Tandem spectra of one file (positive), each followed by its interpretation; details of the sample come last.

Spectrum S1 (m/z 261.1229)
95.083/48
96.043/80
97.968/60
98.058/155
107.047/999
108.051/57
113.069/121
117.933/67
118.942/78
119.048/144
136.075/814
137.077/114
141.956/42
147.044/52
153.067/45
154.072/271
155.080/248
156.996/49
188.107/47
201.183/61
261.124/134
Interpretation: [M+H]+ of C14H16N2O3. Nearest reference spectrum cyclo(tyrosyl-prolyl), O=C1NC(Cc2ccc(O)cc2)C(=O)N2CCCC12; the fit is partial, so an isomer is as likely. Class: Organic acids and derivatives / Carboxylic acids and derivatives. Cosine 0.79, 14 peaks. Observed at 95 s.
Assigned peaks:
- 98.058 = C5H8NO+
- 107.047 = C7H7O+
- 113.069 = C5H9N2O+
- 119.048 = C8H7O+
- 136.075 = C8H10NO+
- 147.044 = C9H7O2+
- 153.067 = C12H9+
- 155.080 = C7H11N2O2+
- 188.107 = C12H14NO+ loss of C2H3NO2

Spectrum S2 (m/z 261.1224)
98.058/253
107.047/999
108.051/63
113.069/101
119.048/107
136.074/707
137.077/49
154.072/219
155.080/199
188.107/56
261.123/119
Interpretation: Putatively cyclo(tyrosyl-prolyl) (C14H16N2O3, [M+H]+): O=C1NC(Cc2ccc(O)cc2)C(=O)N2CCCC12 Stereochemistry is not determined. (Organic acids and derivatives / Carboxylic acids and derivatives). Observed at 142 s.
Assigned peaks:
- 98.058 = C5H8NO+
- 107.047 = C7H7O+ hydroxybenzyl
- 113.069 = C5H9N2O+
- 119.048 = C8H7O+
- 136.074 = C8H10NO+ tyrosine immonium
- 155.080 = C7H11N2O2+ (*C1NC(=O)C2CCCN2C1=O)
- 188.107 = C12H14NO+ loss of C2H3NO2
- 261.123 = C14H17N2O3+ precursor

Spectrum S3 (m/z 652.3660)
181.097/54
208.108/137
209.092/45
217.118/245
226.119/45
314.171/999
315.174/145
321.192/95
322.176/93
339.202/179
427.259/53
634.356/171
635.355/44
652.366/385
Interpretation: Ion C30H50N7O9+, likely [M+H]+ of C30H49N7O9; structure open. Class: Polypeptides. Observed at 225 s.
Ranked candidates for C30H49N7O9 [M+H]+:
- 0.16 CC(C)CC(NC(=O)C1CCCN1C(=O)C(N)CCC(N)=O)C(=O)N1CCCC1C(=O)N1CCCC1C(=O)NC(C(=O)O)C(C)O (in silico)
- 0.84 other
Assigned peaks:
- 181.097 = C9H13N2O2+
- 634.356 = C30H48N7O8+ loss of H2O
- 652.366 = C30H50N7O9+ precursor

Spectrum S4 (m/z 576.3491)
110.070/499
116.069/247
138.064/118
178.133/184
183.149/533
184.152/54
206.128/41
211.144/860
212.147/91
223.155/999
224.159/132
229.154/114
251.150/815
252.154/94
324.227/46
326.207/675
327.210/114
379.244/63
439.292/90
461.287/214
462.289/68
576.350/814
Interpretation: Ion C28H46N7O6+, likely [M+H]+ of C28H45N7O6; structure open. Class: Polypeptides. Observed at 273 s.
Ranked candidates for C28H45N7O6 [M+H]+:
- 0.13 CC(C)CC(NC(=O)C1CCCN1C(=O)C(CC(C)C)NC(=O)C(N)Cc1cnc[nH]1)C(=O)N1CCCC1C(=O)O
- 0.04 CCC(C)C(NC(=O)C1CCCN1C(=O)C(NC(=O)C(N)Cc1cnc[nH]1)C(C)CC)C(=O)N1CCCC1C(=O)O (in silico)
- 0.03 CCC(C)C(NC(=O)C(N)Cc1cnc[nH]1)C(=O)N1CCCC1C(=O)NC(CC(C)C)C(=O)N1CCCC1C(=O)O (in silico)
- 0.80 other
Assigned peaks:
- 110.070 = C5H8N3+
- 116.069 = C5H10NO2+
- 138.064 = C6H8N3O+
- 178.133 = C10H16N3+
- 183.149 = C10H19N2O+
- 206.128 = C11H16N3O+
- 576.350 = C28H46N7O6+ precursor

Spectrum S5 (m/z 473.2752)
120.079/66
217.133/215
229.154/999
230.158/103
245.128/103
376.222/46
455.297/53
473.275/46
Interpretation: Ion C25H37N4O5+, likely [M+H]+ of C25H36N4O5; structure open. Class: Polypeptides. Observed at 320 s.
Ranked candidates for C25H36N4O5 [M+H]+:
- 0.19 CCC(C)C(NC(=O)C1CCCN1C(=O)C(Cc1ccccc1)NC(=O)C1CCCN1)C(=O)O (in silico)
- 0.03 CC(C)CC(NC(=O)C1CCCN1C(=O)C(Cc1ccccc1)NC(=O)C1CCCN1)C(=O)O (in silico)
- 0.78 other
Assigned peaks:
- 120.079 = C8H10N+
- 217.133 = C13H17N2O+
- 376.222 = C20H30N3O4+ loss of C5H7NO
- 473.275 = C25H37N4O5+ precursor

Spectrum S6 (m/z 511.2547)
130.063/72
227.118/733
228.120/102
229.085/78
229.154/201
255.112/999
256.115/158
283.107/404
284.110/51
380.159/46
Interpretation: Ion C27H35N4O6+, likely [M+H]+ of C27H34N4O6; structure open. Observed at 387 s.
Assigned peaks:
- 130.063 = C9H8N+
- 227.118 = C14H15N2O+
- 229.085 = C14H13O3+
- 283.107 = C16H15N2O3+

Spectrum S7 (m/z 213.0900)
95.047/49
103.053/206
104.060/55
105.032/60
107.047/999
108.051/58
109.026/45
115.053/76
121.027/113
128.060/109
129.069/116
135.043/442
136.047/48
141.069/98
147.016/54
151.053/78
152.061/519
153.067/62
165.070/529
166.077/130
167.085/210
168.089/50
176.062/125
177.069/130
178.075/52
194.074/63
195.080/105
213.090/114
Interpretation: The ion is C14H13O2+. Observed at 515 s.
Assigned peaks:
- 95.047 = C6H7O+
- 103.053 = C8H7+
- 105.032 = C7H5O+
- 107.047 = C7H7O+
- 109.026 = C6H5O2+
- 115.053 = C9H7+ loss of C5H6O2
- 121.027 = C7H5O2+ loss of C7H8
- 129.069 = C10H9+ loss of C4H4O2
- 135.043 = C8H7O2+ loss of C6H6
- 141.069 = C11H9+ loss of C3H4O2
- 151.053 = C12H7+ loss of C2H6O2
- 165.070 = C13H9+ loss of CH4O2
- 167.085 = C13H11+ loss of CH2O2
- 177.069 = C14H9+ loss of 2 H2O
- 195.080 = C14H11O+ loss of H2O
- 213.090 = C14H13O2+ precursor

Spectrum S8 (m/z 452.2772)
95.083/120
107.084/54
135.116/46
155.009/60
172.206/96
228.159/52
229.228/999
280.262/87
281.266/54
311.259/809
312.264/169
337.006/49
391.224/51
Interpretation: [M+H]+ of LPE 16:1, C21H42NO7P (rule-based lipid annotation). Observed at 577 s.
Assigned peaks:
- 95.083 = C7H11+
- 107.084 = C8H11+
- 135.116 = C10H15+
- 155.009 = C3H8O5P+
- 172.206 = C11H26N+
- 228.159 = C12H22NO3+
- 280.262 = C18H34NO+
- 391.224 = C19H36O6P+ loss of C2H7NO

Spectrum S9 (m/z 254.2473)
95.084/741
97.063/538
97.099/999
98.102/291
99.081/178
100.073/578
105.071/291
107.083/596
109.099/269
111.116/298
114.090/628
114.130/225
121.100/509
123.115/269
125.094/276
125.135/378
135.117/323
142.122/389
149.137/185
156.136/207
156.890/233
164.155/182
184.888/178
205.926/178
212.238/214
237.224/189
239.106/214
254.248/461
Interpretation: The ion is C16H32NO+. Observed at 673 s.
Assigned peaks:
- 95.084 = C7H11+
- 97.063 = C6H9O+
- 97.099 = C7H13+
- 99.081 = C6H11O+
- 100.073 = C5H10NO+
- 107.083 = C8H11+
- 109.099 = C8H13+
- 111.116 = C8H15+
- 114.090 = C6H12NO+
- 121.100 = C9H13+
- 123.115 = C9H15+
- 125.094 = C8H13O+
- 135.117 = C10H15+
- 142.122 = C8H16NO+
- 156.136 = C9H18NO+ loss of C7H14
- 254.248 = C16H32NO+ precursor

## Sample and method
Sample origin: Photorhabdus
MS platform: impact
Preparation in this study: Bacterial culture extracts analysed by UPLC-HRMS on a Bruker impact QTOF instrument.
Project: Xenorhabdus Photorhabdus GoetheUni
Tags: Xenorhabdus, Photorhabus
